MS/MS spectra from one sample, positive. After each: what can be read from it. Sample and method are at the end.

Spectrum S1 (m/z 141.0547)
55.018,5 <C3H3O+ loss of C4H6O2>
67.054,4 <C5H7+ loss of C2H2O3>
70.065,2
95.049,11 <C6H7O+ loss of CH2O2>
95.086,4
97.028,2 <C5H5O2+ loss of C2H4O>
97.065,3 <C6H9O+ loss of CO2>
100.039,3
113.060,2 <C6H9O2+ loss of CO>
115.039,3 <C5H7O3+ loss of C2H2>
123.044,6 <C7H7O2+ loss of H2O>
123.080,1
125.023,2 <C6H5O3+ loss of CH4>
141.055,100 <C7H9O3+ (precursor)>
Level 4: C7H9O3+. Elutes at 4.9 min.

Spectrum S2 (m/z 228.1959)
55.055,16 <C4H7+>
67.054,28 <C5H7+>
69.070,21 <C5H9+>
81.070,40 <C6H9+>
83.086,45 <C6H11+>
95.086,100 <C7H11+>
97.101,30 <C7H13+>
109.101,70 <C8H13+>
119.086,17 <C9H11+>
133.101,21 <C10H13+ loss of C3H13NO2>
147.117,13 <C11H15+ loss of C2H11NO2>
175.148,67 <C13H19+ loss of 2 H2O + NH3>
193.159,36 <C13H21O+ loss of H2O + NH3>
228.196,16 <C13H26NO2+ (precursor)>
Composition C13H26NO2+; not identified further. Elutes at 4.9 min.

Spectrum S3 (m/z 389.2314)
109.101,18 <C8H13+>
119.086,13 <C9H11+>
121.101,14
123.044,49 <C7H7O2+>
145.101,18 <C11H13+>
147.117,15 <C11H15+>
187.148,18 <C14H19+>
189.164,17 <C14H21+>
283.205,13 <C20H27O+>
311.200,20 <C21H27O2+ loss of C2H6O3>
329.211,12 <C21H29O3+ loss of C2H4O2>
345.206,25 <C21H29O4+ loss of C2H4O>
371.222,14 <C23H31O4+ loss of H2O>
389.231,100 <C23H33O5+ (precursor)>
Composition C23H33O5+; not identified further. Elutes at 4.9 min.

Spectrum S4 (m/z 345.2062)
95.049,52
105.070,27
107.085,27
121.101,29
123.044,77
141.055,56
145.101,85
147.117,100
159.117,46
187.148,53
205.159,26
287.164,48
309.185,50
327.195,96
Unassigned. Elutes at 4.9 min.

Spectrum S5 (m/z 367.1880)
81.070,3 <C6H9+>
95.086,3 <C7H11+>
107.085,3 <C8H11+>
109.101,3 <C8H13+>
119.085,2 <C9H11+>
121.101,3
163.036,13 <C7H8NaO3+>
190.167,3
227.141,17 <C14H20NaO+>
283.169,3 <C19H23O2+ loss of C2H5NaO2>
330.214,7
331.223,3
348.224,5
367.187,100 <C21H28NaO4+ (precursor)>
Ion C21H28NaO4+, likely [M+Na]+ of C21H28O4; structure open. Elutes at 4.9 min.
Structure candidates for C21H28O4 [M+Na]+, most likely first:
- CC1CC(=O)C2=C(O1)OC1(C)CCC3C(C)(C)C=CC(=O)C3(C)C1C2 (0.06)
- CC1CC2=C(CC3C(C)(CCC4C(C)(C)C=CC(=O)C43C)O2)C(=O)O1 (0.04)
- CC(C=O)=CCCC(C)C1=CCC2(C)OC3=C(CC12)C(=O)CCC3O (0.03)
- other (0.87)

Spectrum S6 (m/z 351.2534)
81.070,60 <C6H9+>
85.065,100 <C5H9O+>
95.086,72 <C7H11+>
107.086,49 <C8H11+>
109.101,74 <C8H13+>
113.096,54 <C7H13O+>
119.086,36 <C9H11+>
121.101,52
177.164,38 <C13H21+>
263.237,35 <C18H31O+ loss of C3H4O3>
332.230,38
333.076,41
333.242,79 <C21H33O3+ loss of H2O>
351.251,46 <C21H35O4+ (precursor)>
Composition C21H35O4+; not identified further. Elutes at 5.0 min.

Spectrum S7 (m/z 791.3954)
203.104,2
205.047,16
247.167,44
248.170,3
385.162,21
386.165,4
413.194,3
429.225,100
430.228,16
No confident match or formula. Elutes at 5.0 min.

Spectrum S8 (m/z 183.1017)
111.044,2
113.964,3
123.044,15 <C7H7O2+ loss of C3H8O>
125.060,9 <C7H9O2+ loss of C3H6O>
139.075,14 <C8H11O2+ loss of C2H4O>
141.055,100 <C7H9O3+ loss of C3H6>
142.058,4
165.091,16 <C10H13O2+ loss of H2O>
166.085,3
167.070,8 <C9H11O3+ loss of CH4>
183.102,58 <C10H15O3+ (precursor)>
Ion C10H15O3+, likely [M+H]+ of C10H14O3; structure open. Elutes at 5.0 min.

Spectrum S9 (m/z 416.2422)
58.065,100 <C3H8N+>
84.044,28 <C4H6NO+>
152.034,40 <C7H6NO3+>
166.086,24 <C9H12NO2+>
173.133,32 <C13H17+>
188.055,71 <C7H10NO5+>
210.113,46 <C11H16NO3+>
229.195,25 <C17H25+>
312.170,50
370.238,46 <C23H32NO3+ loss of CH2O2>
380.221,27 <C24H30NO3+ loss of 2 H2O>
398.233,33 <C24H32NO4+ loss of H2O>
399.177,40
416.245,34 <C24H34NO5+ (precursor)>
Ion C24H34NO5+, likely [M+H]+ of C24H33NO5; structure open. Elutes at 5.0 min.

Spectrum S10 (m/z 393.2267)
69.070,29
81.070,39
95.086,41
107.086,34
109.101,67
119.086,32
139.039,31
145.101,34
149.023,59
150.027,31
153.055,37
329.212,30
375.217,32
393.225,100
No confident match or formula. Elutes at 5.0 min.

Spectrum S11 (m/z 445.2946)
85.065,28 <C5H9O+>
113.060,22 <C6H9O2+>
121.065,16 <C8H9O+>
267.174,26 <C19H23O+>
285.185,20 <C19H25O2+>
297.221,14 <C21H29O+>
313.216,22 <C21H29O2+>
391.263,22 <C27H35O2+ loss of 3 H2O>
409.273,100 <C27H37O3+ loss of 2 H2O>
410.277,17
426.272,18
427.284,85 <C27H39O4+ loss of H2O>
428.287,16
445.294,83 <C27H41O5+ (precursor)>
Composition C27H41O5+; not identified further. Elutes at 5.1 min.

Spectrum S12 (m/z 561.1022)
325.034,25 <C17H9O7+>
453.098,19 <C27H17O7+>
466.068,14 <C27H14O8+•>
469.093,13 <C27H17O8+ loss of C2H4O4>
481.092,45 <C28H17O8+ loss of CH4O4>
484.079,11 <C27H16O9+•>
497.087,68 <C28H17O9+ loss of CH2O2 + H2O>
499.102,100 <C28H19O9+ loss of CH2O3>
500.110,15 <C28H20O9+•>
515.097,31 <C28H19O10+ loss of CH2O2>
525.081,18 <C29H17O10+ loss of 2 H2O>
533.109,11 <C28H21O11+ loss of CO>
543.091,17 <C29H19O11+ loss of H2O>
561.102,18 <C29H21O12+ (precursor)>
Ion C29H21O12+, likely [M+H]+ of C29H20O12; structure open. Elutes at 5.1 min.
Structure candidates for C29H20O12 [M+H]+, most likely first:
- Verrulactone E, COc1cc(O)c2c(c1)C1=CC(=O)C3(O)c4c(OC)cc(O)c5c(=O)oc6cc(O)c(O)c(c6c45)C3C1(C)OC2=O (0.08)
- Alternarlactone B, COc1cc(O)c2c(c1)C1=CC(=O)C3(O)Oc4c(O)cc5oc(=O)c6c(O)cc(OC)cc6c5c4C3C1(C)OC2=O (0.03)
- other (0.89)

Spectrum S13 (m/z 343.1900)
107.086,20 <C8H11+>
109.101,51 <C8H13+>
119.086,23 <C9H11+>
123.044,26 <C7H7O2+>
141.055,19 <C7H9O3+>
145.101,73 <C11H13+>
147.117,37 <C11H15+>
159.117,39 <C12H15+>
187.148,100 <C14H19+>
201.164,46 <C15H21+>
229.159,22 <C16H21O+>
263.128,25 <C15H19O4+ loss of C6H8>
309.184,22
327.195,54
Composition C21H27O4+; not identified further. Elutes at 5.2 min.

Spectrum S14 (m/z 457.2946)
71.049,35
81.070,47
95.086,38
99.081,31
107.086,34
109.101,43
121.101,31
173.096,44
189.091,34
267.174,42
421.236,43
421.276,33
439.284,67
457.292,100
No annotation. Elutes at 5.2 min.

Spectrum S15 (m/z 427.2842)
85.065,46 <C5H9O+>
113.060,27 <C6H9O2+>
143.086,21 <C11H11+>
209.133,20 <C16H17+>
249.164,32 <C19H21+>
267.174,100 <C19H23O+>
268.178,14
269.190,13 <C19H25O+>
285.185,23 <C19H25O2+>
287.162,52
297.221,17 <C21H29O+>
391.263,27 <C27H35O2+ loss of 2 H2O>
409.273,55 <C27H37O3+ loss of H2O>
427.283,43 <C27H39O4+ (precursor)>
Composition C27H39O4+; not identified further. Elutes at 5.2 min.

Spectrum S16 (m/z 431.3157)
105.070,8 <C8H9+>
121.065,14 <C8H9O+>
137.096,7 <C9H13O+>
165.091,13 <C10H13O2+>
179.107,18 <C11H15O2+>
215.179,67 <C16H23+>
216.183,7
253.195,16 <C19H25+>
271.206,24 <C19H27O+>
317.247,17 <C21H33O2+>
395.294,12 <C27H39O2+ loss of 2 H2O>
413.305,100 <C27H41O3+ loss of H2O>
414.308,18
431.315,54 <C27H43O4+ (precursor)>
Composition C27H43O4+; not identified further. Elutes at 5.2 min.

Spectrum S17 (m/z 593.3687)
85.028,8 <C4H5O2+>
121.101,7
157.101,10 <C12H13+>
253.195,40 <C19H25+>
271.206,100 <C19H27O+>
272.209,10
273.076,17 <C15H13O5+>
275.037,13
303.032,7
355.263,12 <C24H35O2+>
413.305,43 <C27H41O3+>
414.308,7
431.315,41 <C27H43O4+>
432.318,6
Ion C33H53O9+, likely [M+H]+ of C33H52O9; structure open. Elutes at 5.2 min.

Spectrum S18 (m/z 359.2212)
69.070,13 <C5H9+>
81.070,17 <C6H9+>
95.085,15 <C7H11+>
97.065,24 <C6H9O+>
107.049,19 <C7H7O+>
109.101,26 <C8H13+>
135.044,33 <C8H7O2+>
151.039,21 <C8H7O3+>
203.107,24 <C13H15O2+>
225.127,14 <C16H17O+>
323.200,20 <C22H27O2+ loss of 2 H2O>
341.211,100 <C22H29O3+ loss of H2O>
342.214,14
359.222,20 <C22H31O4+ (precursor)>
Composition C22H31O4+; not identified further. Elutes at 5.2 min.

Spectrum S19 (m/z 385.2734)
81.070,16 <C6H9+>
95.085,15 <C7H11+>
107.085,16 <C8H11+>
121.101,13
133.101,13 <C10H13+>
135.117,21 <C10H15+>
147.117,15 <C11H15+>
161.132,42 <C12H17+>
189.127,31 <C13H17O+>
339.268,33 <C24H35O+ loss of CH2O2>
349.252,13 <C25H33O+ loss of 2 H2O>
367.263,100 <C25H35O2+ loss of H2O>
368.266,17
385.273,33 <C25H37O3+ (precursor)>
Composition C25H37O3+; not identified further. Likely class: Steroids and steroid derivatives. Elutes at 5.2 min.

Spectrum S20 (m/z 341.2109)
69.070,17 <C5H9+>
81.070,28 <C6H9+>
95.085,24 <C7H11+>
97.065,37 <C6H9O+>
107.049,30 <C7H7O+>
107.086,21 <C8H11+>
109.101,40 <C8H13+>
121.101,19
135.044,57 <C8H7O2+>
135.117,28 <C10H15+>
151.039,59 <C8H7O3+>
203.107,30 <C13H15O2+>
323.200,17 <C22H27O2+ loss of H2O>
341.211,100 <C22H29O3+ (precursor)>
Composition C22H29O3+; not identified further. Elutes at 5.2 min.

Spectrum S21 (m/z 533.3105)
67.054,32 <C5H7+>
85.065,84 <C5H9O+>
95.049,39 <C6H7O+>
113.060,93 <C6H9O2+>
145.101,23 <C11H13+>
251.179,49 <C19H23+>
269.190,61 <C19H25O+>
281.226,91 <C21H29+>
299.237,29 <C21H31O+>
393.278,23 <C27H37O2+>
411.289,59 <C27H39O3+>
457.258,46 <C27H37O6+ loss of C3H8O2>
515.300,100 <C30H43O7+ loss of H2O>
533.311,40 <C30H45O8+ (precursor)>
Composition C30H45O8+; not identified further. Elutes at 5.2 min.

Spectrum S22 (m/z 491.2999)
81.070,17 <C6H9+>
83.086,49 <C6H11+>
95.086,66 <C7H11+>
107.085,15 <C8H11+>
111.080,15 <C7H11O+>
113.096,100 <C7H13O+>
121.101,53
123.117,22 <C9H15+>
135.117,29 <C10H15+>
233.190,13 <C16H25O+>
349.164,13 <C19H25O6+>
459.196,14
473.287,18
491.300,49 <C28H43O7+ (precursor)>
Composition C28H43O7+; not identified further. Elutes at 5.2 min.

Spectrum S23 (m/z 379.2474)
69.070,45 <C5H9+>
81.070,46 <C6H9+>
95.086,57 <C7H11+>
107.086,47 <C8H11+>
109.101,100 <C8H13+>
119.086,79 <C9H11+>
121.101,44
133.101,43 <C10H13+>
145.101,40 <C11H13+>
147.117,45 <C11H15+>
189.164,75 <C14H21+>
221.153,40 <C14H21O2+>
311.200,57 <C21H27O2+ loss of CH8O3>
379.248,52 <C22H35O5+ (precursor)>
Composition C22H35O5+; not identified further. Elutes at 5.2 min.

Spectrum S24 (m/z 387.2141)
107.085,1
109.101,1 <C8H13+>
145.101,1 <C11H13+>
159.117,1
163.037,1 <C7H8NaO3+>
187.148,1 <C14H19+>
247.167,17 <C14H24NaO2+>
248.170,1
309.185,1 <C21H25O2+ loss of H7NaO3>
327.195,2 <C21H27O3+ loss of H5NaO2>
339.193,2 <C20H28NaO3+ loss of CH4O2>
368.266,1
369.204,1 <C21H30NaO4+ loss of H2O>
387.214,100 <C21H32NaO5+ (precursor)>
Ion C21H32NaO5+, likely [M+Na]+ of C21H32O5; structure open. Elutes at 5.3 min.

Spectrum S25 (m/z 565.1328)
231.066,13 <C13H11O4+>
243.065,47 <C14H11O4+>
271.060,17 <C15H11O5+>
272.068,24 <C15H12O5+•>
273.075,37 <C15H13O5+>
482.095,16
483.102,13
485.124,100 <C28H21O8+ loss of CH4O4>
486.131,19
503.092,16
528.130,37
529.118,56
546.110,32
547.120,33
Ion C29H25O12+, likely [M+H]+ of C29H24O12; structure open. Elutes at 5.3 min.
Structure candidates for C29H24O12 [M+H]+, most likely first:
- COc1cc(O)c(C(=O)O)c(-c2c(C)cc(O)c(O)c2-c2c(O)c(O)cc(C)c2-c2cc(O)cc(O)c2C(=O)O)c1 (in silico) (0.13)
- other (0.87)

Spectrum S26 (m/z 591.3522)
85.028,8 <C4H5O2+>
85.065,4 <C5H9O+>
113.060,6 <C6H9O2+>
145.101,4 <C11H13+>
173.096,3
251.179,3
269.190,100 <C19H25O+>
270.193,10
327.050,5
353.247,12 <C24H33O2+>
411.289,37 <C27H39O3+>
412.292,5
429.299,24 <C27H41O4+>
430.303,3
Ion C33H51O9+, likely [M+H]+ of C33H50O9; structure open. Elutes at 5.3 min.

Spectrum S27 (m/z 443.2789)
109.065,8 <C7H9O+>
121.065,19 <C8H9O+>
123.080,9 <C8H11O+>
137.096,11 <C9H13O+>
165.091,16 <C10H13O2+>
179.107,13 <C11H15O2+>
227.143,17 <C16H19O+>
245.153,8 <C16H21O2+>
311.200,15 <C21H27O2+>
329.211,17 <C21H29O3+>
407.258,37 <C27H35O3+ loss of 2 H2O>
425.268,100 <C27H37O4+ loss of H2O>
426.272,18
443.279,44 <C27H39O5+ (precursor)>
Composition C27H39O5+; not identified further. Elutes at 5.3 min.

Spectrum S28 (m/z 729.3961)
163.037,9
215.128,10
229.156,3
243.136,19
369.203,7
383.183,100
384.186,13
Unassigned. Elutes at 5.3 min.

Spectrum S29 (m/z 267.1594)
81.070,6 <C6H9+>
107.086,13 <C8H11+>
111.044,10 <C6H7O2+>
136.062,5
137.060,100 <C8H9O2+>
175.148,6 <C13H19+ loss of C2H4O4>
185.132,7 <C14H17+ loss of CH6O4>
203.143,10 <C14H19O+ loss of CH2O2 + H2O>
213.127,8 <C15H17O+ loss of 3 H2O>
221.154,7 <C14H21O2+ loss of CH2O2>
231.138,5 <C15H19O2+ loss of 2 H2O>
249.127,7
249.149,31 <C15H21O3+ loss of H2O>
267.160,27 <C15H23O4+ (precursor)>
Composition C15H23O4+; not identified further. Elutes at 5.3 min.

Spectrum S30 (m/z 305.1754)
113.060,17 <C6H9O2+>
133.101,5 <C10H13+>
135.117,3
139.039,6 <C7H7O3+>
147.117,5 <C11H15+>
165.055,43 <C9H9O3+>
191.070,3
205.086,5 <C12H13O3+>
209.132,3
231.101,7 <C14H15O3+ loss of C4H10O>
232.109,8
255.138,3
287.164,100 <C18H23O3+ loss of H2O>
288.167,12
Ion C18H25O4+, likely [M+H]+ of C18H24O4; structure open. Elutes at 5.3 min.
Structure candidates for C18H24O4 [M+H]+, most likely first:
- solanapyrone E, COc1cc(C2C(C)C=CC3CCCCC32)oc(=O)c1CO (0.06)
- prosolanapyrone II, CC=CC=CCCCCC=Cc1cc(OC)c(CO)c(=O)o1 (0.06)
- other (0.88)

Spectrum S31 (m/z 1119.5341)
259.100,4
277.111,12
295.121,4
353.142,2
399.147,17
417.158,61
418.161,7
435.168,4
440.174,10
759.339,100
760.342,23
Unassigned. Elutes at 5.3 min.

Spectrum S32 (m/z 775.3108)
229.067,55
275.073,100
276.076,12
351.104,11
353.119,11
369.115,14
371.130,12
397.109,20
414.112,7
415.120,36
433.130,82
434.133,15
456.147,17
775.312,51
No annotation. Elutes at 5.3 min.

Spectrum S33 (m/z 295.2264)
67.054,69 <C5H7+>
69.070,34 <C5H9+>
79.054,31 <C6H7+>
81.070,77 <C6H9+>
93.070,75 <C7H9+>
95.086,57 <C7H11+>
105.070,28 <C8H9+>
107.086,45 <C8H11+>
109.101,39 <C8H13+>
119.086,31 <C9H11+>
121.101,46
133.101,35 <C10H13+>
147.117,35 <C11H15+>
277.216,100 <C18H29O2+ loss of H2O>
Composition C18H31O3+; not identified further. Elutes at 5.4 min.

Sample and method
Species: Alternaria
Mass spectrometer: Q Exactive
Run details: method: C18 reverse phase, positive ESI, Q Exactive; material: fungal culture extract; extract: ethyl acetate; time: 3 weeks
Data set: Chemical and Genetic Fungal Diversity
MassIVE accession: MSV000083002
